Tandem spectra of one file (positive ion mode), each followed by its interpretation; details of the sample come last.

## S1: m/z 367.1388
  349.1288|100 C18H21O7+ loss of H2O
  331.1170|94 C18H19O6+ loss of 2 H2O
  303.1220|92 C17H19O5+ loss of CH2O2 + H2O
  335.1261|81
  321.1306|69
  285.1124|62 C17H17O4+ loss of CH6O4
  215.1069|61 C14H15O2+
  243.1017|58 C15H15O3+
  275.1273|56 C16H19O4+ loss of C2H4O4
  289.1048|55
  257.1171|53 C16H17O3+
  261.1116|52 C15H17O4+
  201.0912|51 C13H13O2+
  321.0966|48 C16H17O7+ loss of C2H6O
  229.0861|42 C14H13O3+
  349.0901|40
  229.1226|39 C15H17O2+
  271.0957|39
-> Likely formula C18H22O8 ([M+H]+, ion C18H23O8+). Estimated probability 0.98. tR 673 s.

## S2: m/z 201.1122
  151.0755|100 C9H11O2+ loss of CH6O2
  123.0805|66 C8H11O+ loss of C2H6O3
  183.1017|25 C10H15O3+ loss of H2O
  141.0911|12 C8H13O2+ loss of C2H4O2
  95.0856|11 C7H11+
  105.0700|11 C8H9+ loss of C2H8O4
  101.0598|8 C5H9O2+
  165.0912|8 C10H13O2+ loss of 2 H2O
  141.0547|8 C7H9O3+ loss of C3H8O
  127.0391|7 C6H7O3+ loss of C4H10O
  169.0861|7 C9H13O3+ loss of CH4O
  129.0547|6 C6H9O3+ loss of C4H8O
  81.0700|6 C6H9+
  111.0442|6 C6H7O2+ loss of C4H10O2
  155.1067|6 C9H15O2+ loss of CH2O2
  169.0498|6
  133.0650|5 C9H9O+ loss of CH8O3
  109.0650|5 C7H9O+ loss of C3H8O3
-> The ion is C10H17O4+. Estimated probability 1.00. tR 684 s.

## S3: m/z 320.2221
  320.2220|100 C19H30NO3+ (precursor)
  278.2117|17 C17H28NO2+ loss of C2H2O
  260.2011|12 C17H26NO+ loss of C2H4O2
  302.2118|5 C19H28NO2+ loss of H2O
  110.0966|4 C7H12N+
  242.1904|4 C17H24N+ loss of C2H6O3
  302.1367|2
  152.1072|2 C9H14NO+
  302.1003|2
  105.0701|2 C8H9+
  93.0701|2 C7H9+
  136.1123|1 C9H14N+
  107.0856|1 C8H11+
  260.0916|1
  119.0855|1 C9H11+
  288.1418|1
  81.0699|1 C6H9+
  145.1014|1 C11H13+
-> The ion is C19H30NO3+. Estimated probability 1.00. tR 680 s.

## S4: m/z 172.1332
  109.1012|100 C8H13+ loss of CH5NO2
  67.0544|28 C5H7+
  84.0890|26
  126.0995|26
  83.0856|19 C6H11+ loss of C3H7NO2
  112.0838|16
  155.1066|15 C9H15O2+ loss of NH3
  108.0889|12
  154.0944|12
  172.1334|10 C9H18NO2+ (precursor)
  111.0805|9 C7H11O+ loss of C2H7NO
  137.0962|8 C9H13O+ loss of H2O + NH3
  119.0856|8 C9H11+ loss of 2 H2O + NH3
  55.0545|7 C4H7+
  95.0855|6 C7H11+ loss of C2H7NO2
  56.0579|6
  69.0700|4 C5H9+
  81.0699|4
-> Likely formula C9H14O2 ([M+NH4]+, ion C9H18NO2+). Estimated probability 0.97. tR 681 s.

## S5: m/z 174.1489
  139.1119|100 C9H15O+ loss of H2O + NH3
  121.1013|48 C9H13+ loss of 2 H2O + NH3
  156.1385|34 C9H18NO+ loss of H2O
  97.1013|32 C7H13+ loss of C2H7NO2
  69.0700|32 C5H9+
  81.0700|22 C6H9+ loss of C3H11NO2
  93.0701|17 C7H9+ loss of C2H11NO2
  111.1169|17 C8H15+ loss of CH5NO2
  97.0649|15 C6H9O+ loss of C3H11NO
  95.0856|12 C7H11+ loss of C2H9NO2
  157.1225|10 C9H17O2+ loss of NH3
  174.1491|9 C9H20NO2+ (precursor)
  100.0758|9 C5H10NO+ loss of C4H10O
  55.0546|7 C4H7+
  67.0544|7 C5H7+
  83.0492|6 C5H7O+ loss of C4H13NO
  79.0543|6 C6H7+ loss of C3H13NO2
  86.0601|5 C4H8NO+ loss of C5H12O
-> The ion is C9H20NO2+. Estimated probability 1.00. tR 675 s.

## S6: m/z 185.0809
  153.0547|100 C8H9O3+ loss of CH4O
  125.0598|67 C7H9O2+ loss of C2H4O2
  111.0441|56 C6H7O2+ loss of C3H6O2
  185.0808|34 C9H13O4+ (precursor)
  167.1068|25
  107.0856|23 C8H11+ loss of CH2O4
  97.0649|18 C6H9O+ loss of C3H4O3
  135.0441|16 C8H7O2+ loss of CH6O2
  121.1012|16
  139.1119|15
  139.0755|15 C8H11O2+ loss of CH2O2
  167.0704|15 C9H11O3+ loss of H2O
  107.0492|14 C7H7O+ loss of C2H6O3
  69.0700|13 C5H9+
  79.0543|13 C6H7+
  125.0962|12
  109.0649|12 C7H9O+ loss of C2H4O3
  83.0856|11 C6H11+
-> The ion is C9H13O4+. Estimated probability 0.99. tR 676 s.

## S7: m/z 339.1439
  321.1340|100 C17H21O6+ loss of H2O
  275.1276|77 C16H19O4+ loss of CH2O2 + H2O
  303.1220|71 C17H19O5+ loss of 2 H2O
  321.0956|70
  293.1012|67
  307.1315|67
  275.0904|58
  215.1069|54 C14H15O2+
  261.1112|52
  219.1020|49 C13H15O3+
  293.1364|49
  229.1224|47 C15H17O2+
  261.0759|47 C14H13O5+ loss of C3H10O2
  233.1173|45 C14H17O3+
  205.0862|44 C12H13O3+
  233.0814|42 C13H13O4+
  243.1020|42 C15H15O3+ loss of C2H8O4
  229.0865|42 C14H13O3+
-> Likely formula C17H22O7 ([M+H]+, ion C17H23O7+). Estimated probability 0.90. tR 701 s.

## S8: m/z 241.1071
  223.0967|100 C12H15O4+ loss of H2O
  181.0860|78 C10H13O3+ loss of C2H4O2
  163.0754|71 C10H11O2+ loss of C2H6O3
  209.0811|64 C11H13O4+ loss of CH4O
  149.0598|57 C9H9O2+ loss of C3H8O3
  195.1017|56 C11H15O3+ loss of CH2O2
  167.0704|47 C9H11O3+ loss of C3H6O2
  135.0806|46 C9H11O+
  241.1072|45 C12H17O5+ (precursor)
  121.0649|33 C8H9O+
  191.0703|31 C11H11O3+ loss of CH6O2
  223.9893|23
  205.0861|23 C12H13O3+ loss of 2 H2O
  223.1332|22
  177.0910|21 C11H13O2+ loss of CH2O2 + H2O
  111.0441|20 C6H7O2+
  149.0963|17 C10H13O+ loss of C2H4O4
  181.0500|17 C9H9O4+ loss of C3H8O
-> Likely formula C12H16O5 ([M+H]+, ion C12H17O5+). Estimated probability 0.87. tR 703 s.

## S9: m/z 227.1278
  99.0441|100 C5H7O2+
  177.0912|69 C11H13O2+ loss of CH6O2
  149.0962|50 C10H13O+ loss of C2H6O3
  209.1174|47 C12H17O3+ loss of H2O
  167.0704|45 C9H11O3+ loss of C3H8O
  95.0492|36 C6H7O+
  91.0543|32 C7H7+
  181.0860|27 C10H13O3+ loss of C2H6O
  167.1068|26 C10H15O2+ loss of C2H4O2
  195.1018|25 C11H15O3+ loss of CH4O
  227.1280|25 C12H19O4+ (precursor)
  195.0655|24
  153.0548|23 C8H9O3+ loss of C4H10O
  135.0805|22 C9H11O+ loss of C3H8O3
  131.0857|22 C10H11+ loss of C2H8O4
  149.0599|22 C9H9O2+ loss of C3H10O2
  97.0649|19 C6H9O+
  177.0548|18
-> Likely formula C12H18O4 ([M+H]+, ion C12H19O4+). Estimated probability 0.87. tR 683 s.

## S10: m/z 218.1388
  155.1068|100 C9H15O2+ loss of CH5NO2
  201.1123|18 C10H17O4+ loss of NH3
  97.0649|13 C6H9O+
  113.0962|8 C7H13O+
  95.0856|4 C7H11+
  143.0704|4 C7H11O3+ loss of C3H9NO
  218.1387|3 C10H20NO4+ (precursor)
  115.0754|3
  169.0863|2
  156.0738|2
  174.0844|2
  112.1203|2
  151.0755|1
  69.0700|1
  190.0863|1
-> The ion is C10H20NO4+. Estimated probability 1.00. tR 696 s.

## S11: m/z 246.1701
  169.0861|100 C9H13O3+ loss of C3H11NO
  197.0810|67
  215.0916|60
  173.1174|54 C9H17O3+ loss of C3H7NO
  228.1961|42
  172.1333|38 C9H18NO2+ loss of C3H6O2
  151.0755|31 C9H11O2+ loss of C3H13NO2
  229.1436|27 C12H21O4+ loss of NH3
  109.1013|26 C8H13+
  179.0703|24
  229.1074|21
  246.1700|17 C12H24NO4+ (precursor)
  196.1697|15
  154.1229|10 C9H16NO+ loss of C3H8O3
  139.1118|9 C9H15O+
  155.1069|9 C9H15O2+ loss of C3H9NO2
  137.0598|9
  156.1386|7 C9H18NO+ loss of C3H6O3
-> The ion is C12H24NO4+. Estimated probability 0.98. tR 699 s.

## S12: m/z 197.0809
  137.0599|100 C8H9O2+ loss of C2H4O2
  151.0755|87 C9H11O2+ loss of CH2O2
  179.1068|59
  169.0861|57 C9H13O3+ loss of CO
  123.0805|45 C8H11O+ loss of C2H2O3
  197.0812|43 C10H13O4+ (precursor)
  165.0548|37 C9H9O3+ loss of CH4O
  137.0963|36
  109.0649|34 C7H9O+ loss of C3H4O3
  179.0705|32 C10H11O3+ loss of H2O
  95.0856|25 C7H11+
  109.1013|22 C8H13+ loss of C2O4
  81.0700|17 C6H9+
  161.0963|17
  151.1118|17
  133.1014|15
  141.0912|15 C8H13O2+ loss of C2O2
  107.0856|15 C8H11+ loss of C2H2O4
-> The ion is C10H13O4+. Estimated probability 1.00. tR 701 s.

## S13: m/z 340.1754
  340.1759|100 C17H26NO6+ (precursor)
  280.1545|55 C15H22NO4+ loss of C2H4O2
  88.0395|11 C3H6NO2+
  166.0866|9 C9H12NO2+
  202.1230|9 C13H16NO+
  308.1133|8
  262.1436|8 C15H20NO3+ loss of C2H6O3
  234.1490|7 C14H20NO2+
  80.0495|7 C5H6N+
  95.0857|7 C7H11+
  161.0961|7 C11H13O+
  322.1274|6
  308.1498|6 C16H22NO5+ loss of CH4O
  140.0709|5 C7H10NO2+
  294.1703|5 C16H24NO4+ loss of CH2O2
  266.1030|5 C13H16NO5+ loss of C4H10O
  175.1119|5 C12H15O+
  203.1069|5 C13H15O2+
-> Likely formula C17H25NO6 ([M+H]+, ion C17H26NO6+). Estimated probability 0.87. tR 684 s.

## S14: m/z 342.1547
  342.1539|100 C16H24NO7+ (precursor)
  324.1436|84 C16H22NO6+ loss of H2O
  310.1290|79 C15H20NO6+ loss of CH4O
  325.1272|69
  307.1178|56 C16H19O6+ loss of H2O + NH3
  324.1078|51
  310.0924|51
  203.1072|37 C13H15O2+
  292.1178|35 C15H18NO5+ loss of CH6O2
  282.1328|31
  292.0810|31
  264.1221|29
  264.0873|27 C13H14NO5+ loss of C3H10O2
  279.1233|27 C15H19O5+ loss of CH5NO2
  282.0974|26 C13H16NO6+ loss of C3H8O
  296.1497|25 C15H22NO5+ loss of CH2O2
  261.1123|23 C15H17O4+ loss of CH7NO3
  247.0968|22 C14H15O4+ loss of C2H9NO3
-> The ion is C16H24NO7+. Estimated probability 1.00. tR 704 s.

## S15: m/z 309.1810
  136.0759|100 C8H10NO+
  146.1177|27 C7H16NO2+
  180.1021|23 C10H14NO2+
  120.0809|22 C8H10N+
  309.1804|22 C16H25N2O4+ (precursor)
  86.0965|10 C5H12N+
  250.1076|6 C13H16NO4+ loss of C3H9N
  292.1181|5
  291.1237|5
  277.1188|5
  245.1172|5 C15H17O3+ loss of CH8N2O
  119.0494|4 C8H7O+
  203.1068|4 C13H15O2+
  249.1600|4 C14H21N2O2+ loss of C2H4O2
  263.1264|4
  217.0862|4
  133.1014|4
  231.1025|3
-> Likely formula C16H24N2O4 ([M+H]+, ion C16H25N2O4+). Estimated probability 0.98. tR 672 s.

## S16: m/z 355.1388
  291.1226|100 C16H19O5+ loss of CH2O2 + H2O
  337.1255|93
  319.1175|82 C17H19O6+ loss of 2 H2O
  231.1019|80 C14H15O3+
  277.1066|75 C15H17O5+ loss of C2H6O3
  259.0964|62 C15H15O4+ loss of C2H8O4
  309.1319|57
  217.0866|54 C13H13O3+
  273.1121|52 C16H17O4+ loss of CH6O4
  305.1003|51
  245.1177|51 C15H17O3+
  91.0574|49
  189.0911|48 C12H13O2+
  337.0915|47
  285.0100|47
  249.1121|46 C14H17O4+
  203.1069|45 C13H15O2+
  235.0964|41 C13H15O4+
-> Likely formula C17H22O8 ([M+H]+, ion C17H23O8+). Estimated probability 0.92. tR 703 s.

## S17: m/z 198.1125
  198.1126|100 C10H16NO3+ (precursor)
  166.0864|91 C9H12NO2+ loss of CH4O
  124.0758|51 C7H10NO+ loss of C3H6O2
  138.0915|25 C8H12NO+ loss of C2H4O2
  180.1020|16 C10H14NO2+ loss of H2O
  138.0632|9
  148.0758|9 C9H10NO+ loss of CH6O2
  120.0809|8 C8H10N+ loss of C2H6O3
  123.0805|7 C8H11O+ loss of C2H5NO2
  121.0649|6 C8H9O+ loss of C2H7NO2
  91.0542|5 C7H7+
  149.0598|5 C9H9O2+ loss of CH7NO
  95.0856|5 C7H11+
  181.0860|4 C10H13O3+ loss of NH3
  170.1177|3
  137.0599|3
  152.1071|2
  138.0552|2
-> The ion is C10H16NO3+. Estimated probability 1.00. tR 687 s.

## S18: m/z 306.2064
  306.2065|100 C18H28NO3+ (precursor)
  206.1177|37 C12H16NO2+
  149.0599|21 C9H9O2+
  166.0864|11 C9H12NO2+
  246.1126|11
  121.0649|5 C8H9O+
  288.1220|3
  204.1018|3 C12H14NO2+
  131.0493|2 C9H7O+
  274.1060|2
  260.0914|2
  260.1268|2
  288.0857|2
  186.0917|2
  163.0754|1
  250.1439|1
  85.0649|1
  123.1170|1
-> Likely formula C18H27NO3 ([M+H]+, ion C18H28NO3+). Estimated probability 0.95. tR 677 s.
Candidates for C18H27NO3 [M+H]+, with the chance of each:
- CC1(C)CC(O)CC(C)(C)N1CCOC(=O)c1ccccc1 (in silico) (13%)
- none of these (87%)

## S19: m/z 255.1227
  237.1124|100 C13H17O4+ loss of H2O
  255.1222|67 C13H19O5+ (precursor)
  177.0911|65 C11H13O2+ loss of C2H6O3
  195.1019|50 C11H15O3+ loss of C2H4O2
  209.1176|47 C12H17O3+ loss of CH2O2
  191.1067|45 C12H15O2+ loss of CH2O2 + H2O
  219.1012|43 C13H15O3+ loss of 2 H2O
  181.0861|42 C10H13O3+ loss of C3H6O2
  149.0962|40 C10H13O+
  167.1068|39 C10H15O2+ loss of C3H4O3
  195.0655|36 C10H11O4+ loss of C3H8O
  149.0599|33 C9H9O2+
  177.0549|33 C10H9O3+ loss of C3H10O2
  163.0756|32 C10H11O2+ loss of C3H8O3
  223.0614|31
  209.0809|30 C11H13O4+ loss of C2H6O
  237.0755|29
  205.0864|26 C12H13O3+ loss of CH6O2
-> Likely formula C13H18O5 ([M+H]+, ion C13H19O5+). Estimated probability 0.77. tR 693 s.

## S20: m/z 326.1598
  326.1598|100 C16H24NO6+ (precursor)
  280.1545|39 C15H22NO4+ loss of CH2O2
  175.1119|18 C12H15O+
  203.1068|17 C13H15O2+
  248.1282|14 C14H18NO3+ loss of C2H6O3
  95.0856|13 C7H11+
  193.1225|13 C12H17O2+
  266.1388|12 C14H20NO4+ loss of C2H4O2
  202.1227|10 C13H16NO+
  294.1334|8 C15H20NO5+ loss of CH4O
  161.0962|8 C11H13O+
  308.1490|8 C16H22NO5+ loss of H2O
  74.0237|7
  230.1176|7 C14H16NO2+ loss of C2H8O4
  308.1131|6
  220.1331|5 C13H18NO2+
  276.0868|5
  133.1013|5 C10H13+
-> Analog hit: 3-Pyrrolidineacetic acid, 2-carboxy-4-[(1Z,3E,5R)-5-carboxy-1-methyl-1,3-hexadien-1-yl]-, (2S,3S,4S)- | CC(=CC=CC(C)C(=O)O)C1CNC(C(=O)O)C1CC(=O)O | [M+H]+ | delta +14.0157 | +CH2. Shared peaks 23, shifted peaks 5. Formula C16H23NO6, [M+H]+. The formula is firmer than the structure. tR 700 s.

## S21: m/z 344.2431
  344.2432|100 C18H34NO5+ (precursor)
  102.0914|87 C5H12NO+
  123.1169|16 C9H15+
  128.1071|4 C7H14NO+
  184.1699|4 C11H22NO+
  81.0700|3
  62.0603|3
  101.0234|3
  84.0808|3
  119.0341|2
  161.0810|2
  309.1336|1
  102.0371|1
-> Likely formula C18H33NO5 ([M+H]+, ion C18H34NO5+). Likely class: Fatty Acyls. Estimated probability 0.98. tR 698 s.
Candidates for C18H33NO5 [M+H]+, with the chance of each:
- CCCOC(=O)CCC(=O)OC1CC(C)(C)N(CCO)C(C)(C)C1 (in silico) (7%)
- CC(C)OC(=O)CCC(=O)OC1CC(C)(C)N(CCO)C(C)(C)C1 (in silico) (4%)
- none of these (89%)

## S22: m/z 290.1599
  169.0861|100 C9H13O3+
  227.1280|36 C12H19O4+ loss of CH5NO2
  273.1337|28 C13H21O6+ loss of NH3
  127.0755|25 C7H11O2+
  167.1069|17 C10H15O2+
  185.1174|16 C10H17O3+
  290.1587|15 C13H24NO6+ (precursor)
  101.0598|13 C5H9O2+
  139.1119|13 C9H15O+
  255.1231|13 C13H19O5+ loss of H2O + NH3
  109.0649|10 C7H9O+
  111.0441|10 C6H7O2+
  237.1126|8 C13H17O4+ loss of 2 H2O + NH3
  209.1173|6 C12H17O3+ loss of CH7NO3
  181.1227|6 C11H17O2+
  157.1223|5 C9H17O2+
  121.1012|5 C9H13+
  123.0804|4 C8H11O+
-> Likely formula C13H20O6 ([M+NH4]+, ion C13H24NO6+). Estimated probability 0.91. tR 676 s.
Candidates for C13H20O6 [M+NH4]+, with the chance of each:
- 6,8-dioxotridecanedioic acid, O=C(O)CCCCC(=O)CC(=O)CCCCC(=O)O (5%)
- CCC1CC(=O)OC(C)CC(=O)OC(C)CC(=O)O1 (3%)
- CC(C)(CC(=O)CC(=O)CC(C)(C)C(=O)O)C(=O)O (in silico) (3%)
- none of these (89%)

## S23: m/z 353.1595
  289.1070|100 C16H17O5+ loss of C2H8O2
  335.1097|92
  307.1164|79
  261.1119|65 C15H17O4+ loss of C3H8O3
  317.1021|65
  275.0902|59
  317.1371|51
  247.0966|51 C14H15O4+
  215.1069|49 C14H15O2+
  321.1460|48
  201.0909|46 C13H13O2+
  229.0862|45
  335.1503|43
  271.0965|41 C16H15O4+ loss of C2H10O3
  289.1430|40 C17H21O4+ loss of CH2O2 + H2O
  243.1017|39 C15H15O3+
  233.1172|38 C14H17O3+
  203.1069|36 C13H15O2+
-> Likely formula C18H24O7 ([M+H]+, ion C18H25O7+). Estimated probability 0.96. tR 673 s.

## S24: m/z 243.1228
  99.0441|100 C5H7O2+
  179.1068|42 C11H15O2+ loss of CH2O2 + H2O
  243.1229|29 C12H19O5+ (precursor)
  183.1017|28 C10H15O3+ loss of C2H4O2
  225.1124|27 C12H17O4+ loss of H2O
  137.0962|21 C9H13O+
  165.0912|20 C10H13O2+ loss of C2H6O3
  109.0649|16 C7H9O+
  207.1017|14 C12H15O3+ loss of 2 H2O
  153.0548|14 C8H9O3+ loss of C4H10O2
  183.0654|12 C9H11O4+ loss of C3H8O
  197.1174|11 C11H17O3+ loss of CH2O2
  125.0597|11 C7H9O2+
  165.0548|10 C9H9O3+ loss of C3H10O2
  193.0861|10 C11H13O3+ loss of CH6O2
  213.0660|10
  211.0604|10
  135.0441|9
-> Likely formula C12H18O5 ([M+H]+, ion C12H19O5+). Estimated probability 0.93. tR 686 s.

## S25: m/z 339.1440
  321.1338|100 C17H21O6+ loss of H2O
  307.1297|97
  275.1274|82 C16H19O4+ loss of CH2O2 + H2O
  293.1012|80
  303.1222|75 C17H19O5+ loss of 2 H2O
  275.0910|73 C15H15O5+ loss of C2H8O2
  321.0946|67
  215.1069|60 C14H15O2+
  247.0966|58 C14H15O4+ loss of C3H8O3
  219.1018|56 C13H15O3+
  322.1287|56
  233.0809|49 C13H13O4+
  261.1120|48 C15H17O4+ loss of C2H6O3
  233.1173|44 C14H17O3+
  257.1173|44 C16H17O3+ loss of CH6O4
  201.0910|43 C13H13O2+
  189.0913|41 C12H13O2+
  205.0860|41 C12H13O3+
-> Likely formula C17H22O7 ([M+H]+, ion C17H23O7+). Estimated probability 0.95. tR 678 s.

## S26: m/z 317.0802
  200.0377|100 C8H10NO3S+
  257.0592|53 C10H13N2O4S+ loss of C2H4O2
  140.0166|34 C6H6NOS+
  172.0428|32 C7H10NO2S+
  228.0326|26 C9H10NO4S+ loss of C3H7NO2
  285.0541|16 C11H13N2O5S+ loss of CH4O
  317.0823|11 C12H17N2O6S+ (precursor)
  225.0328|5 C9H9N2O3S+ loss of C3H8O3
  79.0213|5 C2H7OS+
  112.0217|5 C5H6NS+
  243.1019|3
  271.1331|3
  107.0857|2
  197.0379|2
  229.0641|2
  142.0502|2
  211.1117|2
  221.0813|2
-> Likely formula C12H16N2O6S ([M+H]+, ion C12H17N2O6S+). Estimated probability 0.97. tR 695 s.
Candidates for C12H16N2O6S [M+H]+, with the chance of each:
- COC(=O)CNC(=O)C1CSC2(C(=O)OC)CCC(=O)N12 (in silico) (11%)
- none of these (89%)

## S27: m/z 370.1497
  352.1388|100 C17H22NO7+ loss of H2O
  370.1466|93 C17H24NO8+ (precursor)
  338.1215|57
  196.0970|50 C10H14NO3+
  292.1172|50 C15H18NO5+ loss of C2H6O3
  353.1222|41
  335.1125|40 C17H19O7+ loss of H2O + NH3
  320.1126|37 C16H18NO6+ loss of CH6O2
  352.1011|34
  117.0549|33 C5H9O3+
  335.1490|30
  334.1331|29
  310.1269|28
  278.1013|27
  338.0884|25
  289.1072|23 C16H17O5+ loss of CH7NO3
  306.1375|22
  307.1176|22 C16H19O6+ loss of CH5NO2
-> The ion is C17H24NO8+. Estimated probability 0.92. tR 688 s.

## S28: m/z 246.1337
  169.0860|100 C9H13O3+ loss of C2H7NO2
  215.0916|58 C10H15O5+ loss of CH5N
  197.0810|57 C10H13O4+ loss of CH7NO
  151.0755|28 C9H11O2+ loss of C2H9NO3
  179.0704|19 C10H11O3+ loss of CH9NO2
  229.1073|16 C11H17O5+ loss of NH3
  137.0599|9 C8H9O2+
  200.1647|7
  211.0966|6 C11H15O4+ loss of H2O + NH3
  228.0658|6
  123.0805|5 C8H11O+
  214.1073|5 C10H16NO4+ loss of CH4O
  115.0390|3
  246.1336|3 C11H20NO5+ (precursor)
  183.1019|3
  133.0650|3
  109.0648|2
  115.0752|2
-> Likely formula C11H16O5 ([M+NH4]+, ion C11H20NO5+). Estimated probability 0.98. tR 689 s.

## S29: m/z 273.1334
  169.0861|100 C9H13O3+
  242.1752|28
  127.0755|25 C7H11O2+
  109.0649|24 C7H9O+
  139.1119|20 C9H15O+
  198.0764|19
  167.1069|19 C10H15O2+
  111.0442|17 C6H7O2+
  101.0597|17 C5H9O2+
  227.1282|16 C12H19O4+ loss of CH2O2
  121.1012|13 C9H13+
  123.0804|11 C8H11O+
  227.1068|9
  181.0859|9 C10H13O3+ loss of C3H8O3
  167.0705|9 C9H11O3+
  157.1225|9 C9H17O2+
  195.0653|8 C10H11O4+ loss of C3H10O2
  227.0917|8 C11H15O5+ loss of C2H6O
-> The ion is C13H21O6+. Estimated probability 0.97. tR 676 s.

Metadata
Source given for the study: environmental samples
Extract: PPL solid-phase extraction
Material: algae extract 15% in marine DOM
Method: laboratory 24
Project: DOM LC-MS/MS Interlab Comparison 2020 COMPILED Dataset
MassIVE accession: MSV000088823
